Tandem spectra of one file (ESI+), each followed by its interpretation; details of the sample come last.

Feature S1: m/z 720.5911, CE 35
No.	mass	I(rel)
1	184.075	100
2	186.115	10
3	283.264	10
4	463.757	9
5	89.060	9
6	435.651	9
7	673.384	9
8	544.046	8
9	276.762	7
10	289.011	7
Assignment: Level 3: PC O-32:0 | C40H82NO7P | [M+H]+. Observed at 8.0 min.
Peaks: m/z 184.075 C12H10NO+; m/z 283.264 C18H35O2+

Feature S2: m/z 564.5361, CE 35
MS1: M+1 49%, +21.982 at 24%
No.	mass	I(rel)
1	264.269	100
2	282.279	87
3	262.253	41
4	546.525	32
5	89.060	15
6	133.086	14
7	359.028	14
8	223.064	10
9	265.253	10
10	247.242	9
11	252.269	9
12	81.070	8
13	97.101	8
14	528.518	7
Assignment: Cer 36:2;O2, C36H69NO3, [M+H]+; ceramide by its class-specific fragments. Observed at 8.0 min.
Peaks: m/z 81.070 C6H9+; m/z 97.101 C7H13+; m/z 247.242 C18H31+; m/z 252.269 C17H34N+; m/z 262.253 C18H32N+; m/z 264.269 C18H34N+; m/z 265.253 C18H33O+; m/z 282.279 C18H36NO+; m/z 546.525 C36H68NO2+ (loss of H2O)

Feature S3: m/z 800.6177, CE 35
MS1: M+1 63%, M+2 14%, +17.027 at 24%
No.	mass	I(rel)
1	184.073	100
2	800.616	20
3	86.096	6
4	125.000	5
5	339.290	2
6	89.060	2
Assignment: The ion is C45H87NO8P+. Likely class: Glycerophospholipids. Confidence 1.00. Observed at 8.1 min.
Peaks: m/z 86.096 C5H12N+; m/z 125.000 C2H6O4P+; m/z 184.073 C5H15NO4P+; m/z 800.616 precursor

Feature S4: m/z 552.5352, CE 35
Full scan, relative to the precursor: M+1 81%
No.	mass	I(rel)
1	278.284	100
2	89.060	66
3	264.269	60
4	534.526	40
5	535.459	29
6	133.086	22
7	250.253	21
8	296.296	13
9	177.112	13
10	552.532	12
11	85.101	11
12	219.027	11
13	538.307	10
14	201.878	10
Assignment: [M+H]+ of Cer 35:1;O2, C35H69NO3 (rule-based lipid annotation). Observed at 8.1 min.
Peaks: m/z 85.101 C6H13+; m/z 250.253 C17H32N+; m/z 264.269 C18H34N+; m/z 278.284 C19H36N+; m/z 296.296 C19H38NO+; m/z 534.526 C35H68NO2+ (loss of H2O); m/z 552.532 precursor

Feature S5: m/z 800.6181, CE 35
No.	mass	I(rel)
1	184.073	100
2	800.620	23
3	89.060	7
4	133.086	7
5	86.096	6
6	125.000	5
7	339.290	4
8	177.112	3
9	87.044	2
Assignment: C45H87NO8P+; most likely C45H86NO8P as [M+H]+. No structure assigned. Confidence 0.94. Observed at 8.1 min.
Peaks: m/z 86.096 C5H12N+; m/z 125.000 C2H6O4P+; m/z 184.073 C5H15NO4P+; m/z 800.620 precursor

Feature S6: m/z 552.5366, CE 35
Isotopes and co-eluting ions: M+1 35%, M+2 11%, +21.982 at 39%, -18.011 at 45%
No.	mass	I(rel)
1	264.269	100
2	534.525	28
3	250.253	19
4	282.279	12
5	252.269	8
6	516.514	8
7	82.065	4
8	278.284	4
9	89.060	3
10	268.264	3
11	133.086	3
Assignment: Cer 18:1;O2/17:0, C35H69NO3, [M+H]+; ceramide by its class-specific fragments. Observed at 8.1 min.
Peaks: m/z 82.065 C5H8N+; m/z 250.253 C17H32N+; m/z 252.269 C17H34N+; m/z 264.269 C18H34N+; m/z 282.279 C18H36NO+; m/z 516.514 C35H66NO+ (loss of 2 H2O); m/z 534.525 C35H68NO2+ (loss of H2O)

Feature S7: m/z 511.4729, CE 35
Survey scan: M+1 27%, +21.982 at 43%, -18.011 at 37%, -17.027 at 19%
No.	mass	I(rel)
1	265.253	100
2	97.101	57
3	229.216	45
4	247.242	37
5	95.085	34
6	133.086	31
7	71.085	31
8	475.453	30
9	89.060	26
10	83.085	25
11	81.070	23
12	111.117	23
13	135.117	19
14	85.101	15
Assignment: The ion is C32H63O4+. Likely class: Fatty Acyls. Confidence 1.00. Observed at 8.2 min.
Peaks: m/z 71.085 C5H11+; m/z 81.070 C6H9+; m/z 83.085 C6H11+; m/z 85.101 C6H13+; m/z 95.085 C7H11+; m/z 97.101 C7H13+; m/z 111.117 C8H15+; m/z 135.117 C10H15+; m/z 229.216 C14H29O2+; m/z 247.242 C18H31+; m/z 265.253 C18H33O+

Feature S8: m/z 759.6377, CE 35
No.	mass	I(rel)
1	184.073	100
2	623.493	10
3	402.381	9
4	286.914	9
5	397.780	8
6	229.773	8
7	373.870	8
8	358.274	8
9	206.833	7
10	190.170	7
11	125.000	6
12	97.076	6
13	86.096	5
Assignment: SM 38:1;O2, C43H87N2O6P, [M+H]+; sphingomyelin by its class-specific fragments. Observed at 8.2 min.
Peaks: m/z 86.096 C5H12N+; m/z 97.076 C5H9N2+; m/z 125.000 C2H6O4P+; m/z 184.073 C5H15NO4P+; m/z 358.274 C23H36NO2+

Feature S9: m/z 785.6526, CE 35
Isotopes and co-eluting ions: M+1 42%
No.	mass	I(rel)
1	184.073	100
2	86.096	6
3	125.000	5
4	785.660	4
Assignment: C45H90N2O6P+; most likely C45H89N2O6P as [M+H]+. No structure assigned. Confidence 0.92. Observed at 8.2 min.
Peaks: m/z 86.096 C5H12N+; m/z 125.000 C2H6O4P+; m/z 184.073 C5H15NO4P+; m/z 785.660 precursor

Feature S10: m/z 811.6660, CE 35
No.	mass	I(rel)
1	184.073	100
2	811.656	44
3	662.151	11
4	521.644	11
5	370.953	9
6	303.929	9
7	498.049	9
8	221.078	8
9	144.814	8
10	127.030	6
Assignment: [M+H]+ of SM 42:3;O2, C47H91N2O6P (rule-based lipid annotation). Observed at 8.2 min.
Peaks: m/z 184.073 C5H15NO4P+

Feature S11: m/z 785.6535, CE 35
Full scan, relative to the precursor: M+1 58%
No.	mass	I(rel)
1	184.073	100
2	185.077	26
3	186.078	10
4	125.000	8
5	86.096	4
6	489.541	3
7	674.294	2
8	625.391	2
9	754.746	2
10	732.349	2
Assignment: [M+H]+ of SM 40:2;O2, C45H89N2O6P (rule-based lipid annotation). Observed at 8.2 min.
Peaks: m/z 86.096 C5H12N+; m/z 125.000 C2H6O4P+; m/z 184.073 C5H15NO4P+

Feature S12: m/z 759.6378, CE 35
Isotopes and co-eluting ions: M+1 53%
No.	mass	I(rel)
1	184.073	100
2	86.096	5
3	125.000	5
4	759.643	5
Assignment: Fragments are those of a sphingomyelin. Mass fits SM 38:1;O2, C43H87N2O6P, as [M+H]+. Observed at 8.3 min.
Peaks: m/z 86.096 C5H12N+; m/z 125.000 C2H6O4P+; m/z 184.073 C5H15NO4P+; m/z 759.643 precursor

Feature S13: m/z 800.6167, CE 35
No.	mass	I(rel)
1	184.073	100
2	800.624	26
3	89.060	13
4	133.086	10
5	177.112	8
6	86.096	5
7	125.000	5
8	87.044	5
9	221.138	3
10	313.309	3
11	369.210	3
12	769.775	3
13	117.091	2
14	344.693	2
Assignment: C45H87NO8P+; most likely C45H86NO8P as [M+H]+. No structure assigned. Confidence 1.00. Observed at 8.3 min.
Peaks: m/z 86.096 C5H12N+; m/z 87.044 C4H7O2+; m/z 125.000 C2H6O4P+; m/z 184.073 C5H15NO4P+; m/z 800.624 precursor

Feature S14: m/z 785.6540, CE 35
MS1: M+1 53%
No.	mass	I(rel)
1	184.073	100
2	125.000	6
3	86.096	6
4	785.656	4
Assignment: Lipid SM 40:2;O2 (C45H89N2O6P, [M+H]+); chains and positions are not fixed. Confidence 0.97. Observed at 8.3 min.
Peaks: m/z 86.096 C5H12N+; m/z 125.000 C2H6O4P+; m/z 184.073 C5H15NO4P+; m/z 785.656 precursor

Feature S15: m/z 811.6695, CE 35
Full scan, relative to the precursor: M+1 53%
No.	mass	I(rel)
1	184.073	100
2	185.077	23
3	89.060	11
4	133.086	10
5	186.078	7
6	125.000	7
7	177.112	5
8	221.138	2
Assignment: Lipid: SM 42:3;O2 (C47H91N2O6P, [M+H]+). Only the total of carbons and double bonds is known. Observed at 8.3 min.
Peaks: m/z 125.000 C2H6O4P+; m/z 184.073 C5H15NO4P+

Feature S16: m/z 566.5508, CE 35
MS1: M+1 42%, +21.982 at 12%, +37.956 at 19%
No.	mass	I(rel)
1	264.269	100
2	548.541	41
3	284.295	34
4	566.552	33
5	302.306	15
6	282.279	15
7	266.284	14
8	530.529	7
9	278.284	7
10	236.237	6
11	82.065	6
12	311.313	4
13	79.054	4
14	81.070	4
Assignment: Lipid: Cer 18:1;O2/18:0 (C36H71NO3, [M+H]+). Observed at 8.3 min.
Peaks: m/z 82.065 C5H8N+; m/z 236.237 C16H30N+; m/z 264.269 C18H34N+; m/z 266.284 C18H36N+; m/z 278.284 C19H36N+; m/z 282.279 C18H36NO+; m/z 284.295 C18H38NO+; m/z 302.306 C18H40NO2+; m/z 530.529 C36H68NO+ (loss of 2 H2O); m/z 548.541 C36H70NO2+ (loss of H2O); m/z 566.552 precursor

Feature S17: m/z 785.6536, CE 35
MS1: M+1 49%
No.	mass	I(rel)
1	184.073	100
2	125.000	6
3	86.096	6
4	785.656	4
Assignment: Lipid SM 40:2;O2 (C45H89N2O6P, [M+H]+); chains and positions are not fixed. Confidence 0.97. Observed at 8.3 min.
Peaks: m/z 86.096 C5H12N+; m/z 125.000 C2H6O4P+; m/z 184.073 C5H15NO4P+; m/z 785.656 precursor

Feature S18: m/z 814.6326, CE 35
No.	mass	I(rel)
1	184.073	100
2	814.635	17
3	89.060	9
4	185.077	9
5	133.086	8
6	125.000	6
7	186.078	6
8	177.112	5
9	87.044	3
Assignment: C46H89NO8P+; most likely C46H88NO8P as [M+H]+. No structure assigned. Confidence 0.97. Observed at 8.3 min.
Peaks: m/z 125.000 C2H6O4P+; m/z 184.073 C5H15NO4P+; m/z 814.635 precursor

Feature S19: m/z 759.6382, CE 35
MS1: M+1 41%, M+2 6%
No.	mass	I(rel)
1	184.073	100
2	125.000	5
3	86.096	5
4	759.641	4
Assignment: C43H88N2O6P+; most likely C43H87N2O6P as [M+H]+. No structure assigned. Confidence 0.97. Observed at 8.3 min.
Peaks: m/z 86.096 C5H12N+; m/z 125.000 C2H6O4P+; m/z 184.073 C5H15NO4P+; m/z 759.641 precursor

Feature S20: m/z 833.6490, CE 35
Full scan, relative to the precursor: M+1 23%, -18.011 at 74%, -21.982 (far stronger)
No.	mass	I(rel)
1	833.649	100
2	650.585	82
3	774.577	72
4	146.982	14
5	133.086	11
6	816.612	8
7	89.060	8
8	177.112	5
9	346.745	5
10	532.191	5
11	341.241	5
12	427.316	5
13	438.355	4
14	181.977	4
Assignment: C47H91N2NaO6P+; most likely C47H91N2O6P as [M+Na]+. No structure assigned. Confidence 0.91. Observed at 8.4 min.
Peaks: m/z 146.982 C2H5NaO4P+; m/z 774.577 C44H82NNaO6P+ (loss of C3H9N); m/z 833.649 precursor

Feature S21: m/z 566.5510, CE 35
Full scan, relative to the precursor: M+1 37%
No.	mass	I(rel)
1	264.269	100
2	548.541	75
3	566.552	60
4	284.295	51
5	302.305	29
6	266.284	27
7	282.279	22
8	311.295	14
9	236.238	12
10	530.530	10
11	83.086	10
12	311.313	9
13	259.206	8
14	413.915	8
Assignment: Level 3: Cer 18:1;O2/18:0 | C36H71NO3 | [M+H]+. Observed at 8.4 min.
Peaks: m/z 83.086 C6H11+; m/z 236.238 C16H30N+; m/z 259.206 C18H27O+; m/z 264.269 C18H34N+; m/z 266.284 C18H36N+; m/z 282.279 C18H36NO+; m/z 284.295 C18H38NO+; m/z 302.305 C18H40NO2+; m/z 311.295 C20H39O2+; m/z 530.530 C36H68NO+ (loss of 2 H2O); m/z 548.541 C36H70NO2+ (loss of H2O); m/z 566.552 precursor

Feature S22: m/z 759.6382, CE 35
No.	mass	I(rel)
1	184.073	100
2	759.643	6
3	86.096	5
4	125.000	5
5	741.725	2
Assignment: sphingomyelin; SM 38:1;O2; C43H87N2O6P; [M+H]+. Observed at 8.4 min.
Peaks: m/z 86.096 C5H12N+; m/z 125.000 C2H6O4P+; m/z 184.073 C5H15NO4P+; m/z 759.643 precursor

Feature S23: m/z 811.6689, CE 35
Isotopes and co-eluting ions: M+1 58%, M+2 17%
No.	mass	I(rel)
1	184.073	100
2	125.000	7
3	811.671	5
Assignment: C47H92N2O6P+; most likely C47H91N2O6P as [M+H]+. No structure assigned. Likely class: Sphingolipids. Confidence 0.95. Observed at 8.4 min.
Peaks: m/z 125.000 C2H6O4P+; m/z 184.073 C5H15NO4P+; m/z 811.671 precursor

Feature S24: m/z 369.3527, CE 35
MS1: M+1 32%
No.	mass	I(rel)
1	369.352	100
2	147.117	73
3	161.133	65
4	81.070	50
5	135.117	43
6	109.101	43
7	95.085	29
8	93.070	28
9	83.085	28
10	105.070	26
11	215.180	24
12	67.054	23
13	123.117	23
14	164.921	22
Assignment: The ion is C27H45+. Confidence 1.00. Observed at 8.4 min.
Peaks: m/z 67.054 C5H7+; m/z 81.070 C6H9+; m/z 83.085 C6H11+; m/z 93.070 C7H9+; m/z 95.085 C7H11+; m/z 105.070 C8H9+; m/z 109.101 C8H13+; m/z 123.117 C9H15+; m/z 135.117 C10H15+; m/z 147.117 C11H15+; m/z 161.133 C12H17+; m/z 215.180 C16H23+; m/z 369.352 precursor

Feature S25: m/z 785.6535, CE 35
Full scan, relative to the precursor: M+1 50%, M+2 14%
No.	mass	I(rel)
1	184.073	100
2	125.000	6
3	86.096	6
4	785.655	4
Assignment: Lipid SM 40:2;O2 (C45H89N2O6P, [M+H]+); chains and positions are not fixed. Confidence 0.97. Observed at 8.4 min.
Peaks: m/z 86.096 C5H12N+; m/z 125.000 C2H6O4P+; m/z 184.073 C5H15NO4P+; m/z 785.655 precursor

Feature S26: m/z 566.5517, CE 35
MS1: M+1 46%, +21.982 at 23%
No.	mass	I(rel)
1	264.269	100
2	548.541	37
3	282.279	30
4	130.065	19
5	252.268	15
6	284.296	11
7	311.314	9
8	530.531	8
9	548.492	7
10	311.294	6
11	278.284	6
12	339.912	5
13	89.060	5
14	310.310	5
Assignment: Level 3: Cer 18:1;O2/18:0 | C36H71NO3 | [M+H]+. Observed at 8.4 min.
Peaks: m/z 252.268 C17H34N+; m/z 264.269 C18H34N+; m/z 278.284 C19H36N+; m/z 282.279 C18H36NO+; m/z 284.296 C18H38NO+; m/z 310.310 C20H40NO+; m/z 311.294 C20H39O2+; m/z 548.541 C36H70NO2+ (loss of H2O)

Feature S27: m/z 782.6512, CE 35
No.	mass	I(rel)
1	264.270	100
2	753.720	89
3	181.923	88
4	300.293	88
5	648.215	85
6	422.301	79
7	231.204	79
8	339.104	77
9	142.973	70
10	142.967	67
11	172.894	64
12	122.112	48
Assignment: Level 3: HexCer 18:1;O2/22:1 | C46H87NO8 | [M+H]+. Observed at 8.5 min.

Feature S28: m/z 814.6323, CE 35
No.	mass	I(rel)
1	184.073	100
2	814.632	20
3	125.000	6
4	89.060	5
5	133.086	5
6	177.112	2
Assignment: Lipid PC 38:2 (C46H88NO8P, [M+H]+); chains and positions are not fixed. Confidence 0.98. Observed at 8.5 min.
Peaks: m/z 125.000 C2H6O4P+; m/z 184.073 C5H15NO4P+; m/z 814.632 precursor

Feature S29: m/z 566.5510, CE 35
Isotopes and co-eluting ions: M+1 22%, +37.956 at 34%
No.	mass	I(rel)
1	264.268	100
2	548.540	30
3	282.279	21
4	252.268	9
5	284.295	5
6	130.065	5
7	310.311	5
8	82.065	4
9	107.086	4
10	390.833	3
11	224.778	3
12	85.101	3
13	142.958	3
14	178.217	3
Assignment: Cer 18:1;O2/18:0, C36H71NO3, [M+H]+; ceramide by its class-specific fragments. Observed at 8.5 min.
Peaks: m/z 252.268 C17H34N+; m/z 264.268 C18H34N+; m/z 282.279 C18H36NO+; m/z 284.295 C18H38NO+; m/z 548.540 C36H70NO2+ (loss of H2O)

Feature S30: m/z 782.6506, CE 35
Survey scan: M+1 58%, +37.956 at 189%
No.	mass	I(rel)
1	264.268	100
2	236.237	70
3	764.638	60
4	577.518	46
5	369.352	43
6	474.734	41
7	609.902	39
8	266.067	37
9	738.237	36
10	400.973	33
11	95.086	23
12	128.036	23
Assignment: [M+H]+ of HexCer 40:2;O2, C46H87NO8 (rule-based lipid annotation). Observed at 8.5 min.
Peaks: m/z 95.086 C7H11+; m/z 236.237 C16H30N+; m/z 264.268 C18H34N+; m/z 369.352 C27H45+; m/z 577.518 C37H69O4+; m/z 764.638 C46H86NO7+ (loss of H2O)

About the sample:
Species: Homo sapiens
Instrument: Obitrap ID-X Tribrid
Decomposition stage: Skeletonised
Clinical group: deceased body donor
Method: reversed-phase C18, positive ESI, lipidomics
Material: tibial bone
Time: 834 days post-mortem
Project: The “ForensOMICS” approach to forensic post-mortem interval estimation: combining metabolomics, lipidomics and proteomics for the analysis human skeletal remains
